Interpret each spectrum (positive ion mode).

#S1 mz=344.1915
over 40%: 103.0754 [C5H11O2+],165.1122 [C7H17O4+] | 10 to 40%: 89.0598 [C4H9O2+],133.0859 | up to 10%: 85.0285 [C4H5O2+],97.0284,104.0787,127.0391,145.0494,164.0341,166.1155
Result: Likely formula C13H26O9 ([M+NH4]+, ion C13H30NO9+). Class: Organooxygen compounds. Observed at 37 s.
Ranked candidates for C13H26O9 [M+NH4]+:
  COCCOCCOCCOC1OC(CO)C(O)C(O)C1O (in silico): 20%
  other: 80%

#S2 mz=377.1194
over 40%: 152.0342 [C7H6NO3+],180.0291 [C8H6NO4+] | 10 to 40%: 181.0325,198.0396 [C8H8NO5+] | up to 10%: 81.0336 [C5H5O+],85.0285 [C4H5O2+],96.0444,97.0284 [C5H5O2+],109.0284,124.0393 [C6H6NO2+],127.0391,153.0377,199.0430,240.0177,280.0127,309.0850
Result: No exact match. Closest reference: HMBOA + O-Hex, COc1ccc2c(c1)OC(OC1OC(CO)C(O)C(O)C1O)C(=O)N2 ([M+NH4]+ 375.1398), shifted by +1.9793 (+O -CH2). So [M+NH4]+ of C14H17NO10. Treat the relationship as a lead only. Observed at 44 s.

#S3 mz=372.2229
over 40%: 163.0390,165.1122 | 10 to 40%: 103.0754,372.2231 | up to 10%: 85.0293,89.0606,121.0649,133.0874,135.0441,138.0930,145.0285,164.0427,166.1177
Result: No annotation. Observed at 37 s.

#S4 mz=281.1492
over 40%: 281.1491 [precursor] | 10 to 40%: 235.1441 [C13H19N2O2+ loss of CH2O2] | up to 10%: 85.0286,88.1121 [C5H14N+],100.0755,103.0754,107.0490 [C7H7O+],118.0865,120.0806,121.0648 [C8H9O+],133.0653 [C9H9O+],134.0600 [C8H8NO+],135.0627,147.0438,148.0755 [C9H10NO+],174.9687,176.0706 [C10H10NO2+],236.1474
Result: Tentative composition C14H21N2O4+. Class: Carboxylic acids and derivatives. Observed at 32 s.
Ranked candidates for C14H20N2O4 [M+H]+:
  CCC(C)C(N=Cc1c(CO)cnc(C)c1O)C(=O)O: 17%
  Val-Tyr, CC(C)C(N)C(=O)NC(Cc1ccc(O)cc1)C(=O)O: 3%
  other: 80%

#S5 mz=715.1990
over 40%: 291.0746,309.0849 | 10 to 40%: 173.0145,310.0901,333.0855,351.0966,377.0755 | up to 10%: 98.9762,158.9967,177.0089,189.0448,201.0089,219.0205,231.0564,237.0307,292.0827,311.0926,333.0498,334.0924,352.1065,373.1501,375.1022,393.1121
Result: Unknown. Observed at 41 s.

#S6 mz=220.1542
over 40%: 90.0550 [C3H8NO2+],202.1437 [C10H20NO3+ loss of H2O] | 10 to 40%: 116.0342 [C4H6NO3+],124.0757 [C7H10NO+ loss of C3H12O3],146.0812 [C6H12NO3+ loss of C4H10O],147.0441,175.0868,184.0969,191.1178,202.1074,203.1472,204.1018,220.1526 [precursor] | up to 10%: 75.0919,85.0649 [C5H9O+],91.0588,95.0491 [C6H7O+],98.0237 [C4H4NO2+],103.0391,103.0753 [C5H11O2+],119.0492 [C8H7O+],142.0862 [C7H12NO2+ loss of C3H10O2],147.0841,158.0602,159.0291,160.0321,160.0968,163.0388,166.0862,174.1127,178.1225,184.1323,185.1009,190.1098,202.0172,203.1109
Result: Likely formula C10H21NO4 ([M+H]+, ion C10H22NO4+). Observed at 34 s.

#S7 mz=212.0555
over 40%: 110.0600 [C6H8NO+],138.0549 [C7H8NO2+ loss of C2H2O3],139.0389 [C7H7O3+ loss of C2H3NO2] | 10 to 40%: 98.9753,111.0441 [C6H7O2+],136.0393 [C7H6NO2+ loss of C2H4O3],158.9965,164.0341 [C8H6NO3+ loss of CH4O2],166.0499 [C8H8NO3+ loss of CH2O2],181.1334 | up to 10%: 81.0337,85.0285,85.0649,88.0758,95.0493,97.0284,108.0444,109.0284 [C6H5O2+],111.0631,112.0476,116.9858,122.0600,123.0441,127.0389 [C6H7O3+ loss of C3H3NO2],127.0752,134.9963,140.0424,142.0862,152.0343,156.0654,165.0374,167.0534,177.0069,189.0073,194.0452,207.0179
Result: Likely formula C9H9NO5 ([M+H]+, ion C9H10NO5+). Observed at 40 s.
Ranked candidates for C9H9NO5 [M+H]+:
  DIMBOA, COc1ccc2c(c1)OC(O)C(=O)N2O: 25%
  2,5-dihydroxy-7-methoxy-4H-1,4-benzoxazin-3-one, COc1cc(O)c2c(c1)OC(O)C(=O)N2: 4%
  other: 71%

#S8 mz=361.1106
over 40%: 317.1203 [C12H22NaO8+ loss of CO2],361.1105 [precursor] | 10 to 40%: 275.1100 [C10H20NaO7+ loss of C3H2O3] | up to 10%: 85.0284,113.0572,164.0342,182.0448,185.0423,227.0527 [C8H12NaO6+],257.0992,276.1142,293.1076,299.1093,318.1236,319.1264
Result: Likely formula C13H22O10 ([M+Na]+, ion C13H22NaO10+). Observed at 38 s.

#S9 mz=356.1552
over 40%: 85.0285 [C4H5O2+],105.0182 [C3H5O4+],127.0389 [C6H7O3+] | 10 to 40%: 81.0336 [C5H5O+],87.0077 [C3H3O3+],97.0284 [C5H5O2+],99.0440 [C5H7O2+],101.0597 [C5H9O2+],109.0284 [C6H5O2+],145.0495 [C6H9O4+],231.0499,303.1065 [C13H19O8+ loss of 2 H2O + NH3] | up to 10%: 86.0318,105.0699 [C8H9+],106.0215,110.0599,122.0963,128.0422,146.0519,157.0863,159.0289 [C6H7O5+],181.0856 [C10H13O3+],189.0403 [C7H9O6+],198.0466,199.0962 [C10H15O4+],213.0393,232.0530,249.0603,259.1171,285.0959 [C13H17O7+ loss of H9NO3],291.0739,304.1100,309.0850,321.1172
Result: Likely formula C13H22O10 ([M+NH4]+, ion C13H26NO10+). Observed at 39 s.

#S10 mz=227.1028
over 40%: 84.0445 [C4H6NO+],116.0706 [C5H10NO2+] | 10 to 40%: 181.0970 [C9H13N2O2+ loss of CH2O2],209.0922 [C10H13N2O3+ loss of H2O],227.1031 [precursor] | up to 10%: 84.0808 [C5H10N+],113.9641,117.0741,121.0649,128.9507,150.0913,156.1020,163.9406,164.0705 [C9H10NO2+ loss of CH5NO2],170.0818,181.9498,182.1009,210.0768 [C10H12NO4+ loss of NH3]
Result: C10H14N2O4, [M+H]+: PyroGlu-Pro or an isomer (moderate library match). O=C1CCC(C(=O)N2CCCC2C(=O)O)N1. Belongs to Carboxylic acids and derivatives. Observed at 34 s.

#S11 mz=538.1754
over 40%: 120.0808 [C8H10N+],140.0706 [C7H10NO2+],150.0551 [C8H8NO2+],164.0705 [C9H10NO2+],214.0711 [C9H12NO5+],284.1123 [C13H18NO6+] | 10 to 40%: 85.0286 [C4H5O2+],97.0294 [C5H5O2+],138.0551 [C7H8NO2+],139.0629 [C7H9NO2+•],152.0710 [C8H10NO2+],166.0864 [C9H12NO2+],182.0811 [C9H12NO3+],194.0844,196.0604 [C9H10NO4+],206.0813 [C11H12NO3+],248.0915 [C13H14NO4+],256.0812 [C11H14NO6+],266.1018 [C13H16NO5+],280.0811 [C13H14NO6+],302.1228 [C13H20NO7+],358.1128 [C15H20NO9+],376.1246 [C15H22NO10+] | up to 10%: 127.0404,141.0757,151.0605,165.0762,176.0730,192.0680,215.0775 [C6H15O8+],227.1060 [C15H15O2+],285.1207,319.1415,322.0960 [C8H20NO12+],340.1093,377.1325
Result: Likely formula C21H31NO15 ([M+H]+, ion C21H32NO15+). Observed at 33 s.

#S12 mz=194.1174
over 40%: 135.0440 [C8H7O2+ loss of C3H9N],136.0757 [C8H10NO+ loss of C3H6O],194.1175 [precursor] | 10 to 40%: 137.0596 [C8H9O2+ loss of C3H7N],150.0549 [C8H8NO2+ loss of C3H8],153.0546,166.0499,178.0499,179.0703 | up to 10%: 89.0605,91.0551 [C7H7+],95.0501 [C6H7O+ loss of C5H9NO],107.0491 [C7H7O+ loss of C4H9NO],109.9585,110.0612,111.0453,113.9650,119.0492 [C8H7O+ loss of C3H9NO],122.0600 [C7H8NO+ loss of C4H8O],123.0454,125.0597 [C7H9O2+ loss of C4H7N],131.9757,136.0476,137.0491,138.0561,139.0640,140.0705 [C7H10NO2+ loss of C4H6],141.9721,142.9798,147.0440,149.0726,149.9614,170.9732,172.9530,172.9797,177.0569
Result: Likely formula C11H15NO2 ([M+H]+, ion C11H16NO2+). Observed at 41 s.

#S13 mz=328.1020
over 40%: 148.0393 [C8H6NO2+],166.0499 [C8H8NO3+] | 10 to 40%: 85.0285 [C4H5O2+],120.0808 [C8H10N+],150.0550 [C8H8NO2+],168.0291 [C7H6NO4+],264.1227,292.1174,310.1272 | up to 10%: 92.0494,97.0284 [C5H5O2+],99.0440,127.0389 [C6H7O3+],132.0808 [C9H10N+],143.0579,145.0495,149.0429,166.0863 [C9H12NO2+],167.0535,178.0862,244.0968,246.1120,265.1269,293.1207,310.0919,311.1302
Result: Likely formula C14H17NO8 ([M+H]+, ion C14H18NO8+). Observed at 32 s.

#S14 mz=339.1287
over 40%: 85.0285 [C4H5O2+],87.0077 [C3H3O3+],105.0182 [C3H5O4+],127.0389 [C6H7O3+] | 10 to 40%: 81.0336 [C5H5O+],97.0284 [C5H5O2+],99.0440 [C5H7O2+],101.0597 [C5H9O2+],109.0284 [C6H5O2+],145.0495 [C6H9O4+],231.0499 | up to 10%: 86.0317,98.0318,106.0216,110.0317,111.0439,128.0422,129.0181,147.0288,157.0862,159.0287 [C6H7O5+],179.0449,181.0859 [C10H13O3+],189.0394,199.0963 [C10H15O4+],213.0392,285.0961 [C13H17O7+ loss of 3 H2O],303.1063 [C13H19O8+ loss of 2 H2O]
Result: Likely formula C13H22O10 ([M+H]+, ion C13H23O10+). Observed at 39 s.

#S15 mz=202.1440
over 40%: 86.0965 [C5H12N+],144.0657 [C6H10NO3+ loss of C4H10],146.0812 [C6H12NO3+ loss of C4H8],156.0656,156.1385 [C9H18NO+ loss of CH2O2],158.1177 [C8H16NO2+ loss of C2H4O],202.1438 [precursor] | 10 to 40%: 84.0452 [C4H6NO+],84.0816 [C5H10N+],84.9605,85.0292 [C4H5O2+],86.0608 [C4H8NO+],88.0402 [C3H6NO2+],88.0765 [C4H10NO+],96.0454 [C5H6NO+],97.0294 [C5H5O2+],98.9763,102.0549 [C4H8NO2+],110.0246,112.0758 [C6H10NO+ loss of C4H10O2],114.0550 [C5H8NO2+ loss of C5H12O],116.0716 [C5H10NO2+ loss of C5H10O],126.0674,127.0517,128.0719,130.0878,132.1023 [C6H14NO2+ loss of C4H6O],139.9820,142.0499,142.0879,147.0460,148.0397,157.1356,158.0831,162.0098,184.0632
Result: Composition C10H20NO3+; not identified further. Observed at 33 s.

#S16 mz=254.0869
over 40%: 159.0289 [C6H7O5+ loss of C2H9NO3],219.0501 [C8H11O7+ loss of H2O + NH3] | 10 to 40%: 84.9598,103.0390 [C4H7O3+],121.0648,164.0164,165.0202,220.0569 | up to 10%: 75.0443 [C3H7O2+],85.0294,87.0451,102.9711,115.0389 [C5H7O3+],131.0356,134.0825,139.0865,159.0002,160.0346,166.0147,176.9408,187.0267,189.0432,200.0284,204.9360,213.9228,232.9317,237.0863,250.9383
Result: Likely formula C8H12O8 ([M+NH4]+, ion C8H16NO8+). Observed at 41 s.
Ranked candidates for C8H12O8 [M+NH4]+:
  COC(=O)C(O)C(O)(C(=O)OC)C(=O)OC (in silico): 13%
  COC(=O)C(O)C(O)(CC(=O)O)C(=O)OC: 9%
  other: 78%

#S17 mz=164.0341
over 40%: 136.0393 [C7H6NO2+ loss of CO] | 10 to 40%: 164.0342 [precursor] | up to 10%: 81.0336,89.0597,103.0753,105.0699,108.0444,109.0284,116.9662,120.0808,127.0389,137.0429,139.9820,141.9782
Result: Composition C8H6NO3+; not identified further. Observed at 43 s.
Ranked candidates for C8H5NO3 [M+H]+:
  6-hydroxy-1,3-benzoxazole-2-carbaldehyde, O=Cc1nc2ccc(O)cc2o1: 13%
  5-hydroxy-1,3-benzoxazole-2-carbaldehyde, O=Cc1nc2cc(O)ccc2o1: 12%
  other: 75%

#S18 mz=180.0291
over 40%: 96.0443 [C5H6NO+ loss of C3O3],152.0342 [C7H6NO3+ loss of CO],180.0291 [precursor] | 10 to 40%: 81.0336 [C5H5O+ loss of C3HNO3],136.0394 [C7H6NO2+ loss of CO2],164.0342 | up to 10%: 82.0289,97.0476,106.0287,108.0443 [C6H6NO+ loss of C2O3],109.0284 [C6H5O2+ loss of C2HNO2],111.9685,112.0756,124.0393 [C6H6NO2+ loss of C2O2],127.0389,134.0965,135.0314 [C7H5NO2+•],137.0597,146.0963,147.0578,149.0662,151.0264,153.0378,163.0389,163.1232,164.1069,173.0658
Result: Composition C8H6NO4+; not identified further. Observed at 42 s.
Ranked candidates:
  7-hydroxy-4H-1,4-benzoxazine-2,3-dione, O=c1[nH]c2ccc(O)cc2oc1=O as [M+H]+: 9%
  TRIBOA, O=C1C(O)Oc2cc(O)ccc2N1O as [M+H-H2O]+: 6%
  other: 85%

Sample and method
Source: Zea mays with Bacillus subtilis
MS platform: Q-Exactive
Preparation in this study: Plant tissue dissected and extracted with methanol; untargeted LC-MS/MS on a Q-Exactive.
Treatment: Bacillus subtilis inoculation
Extract: methanol
Material: corn plant tissue
Title: Corn-Bacillus Interaction V
MassIVE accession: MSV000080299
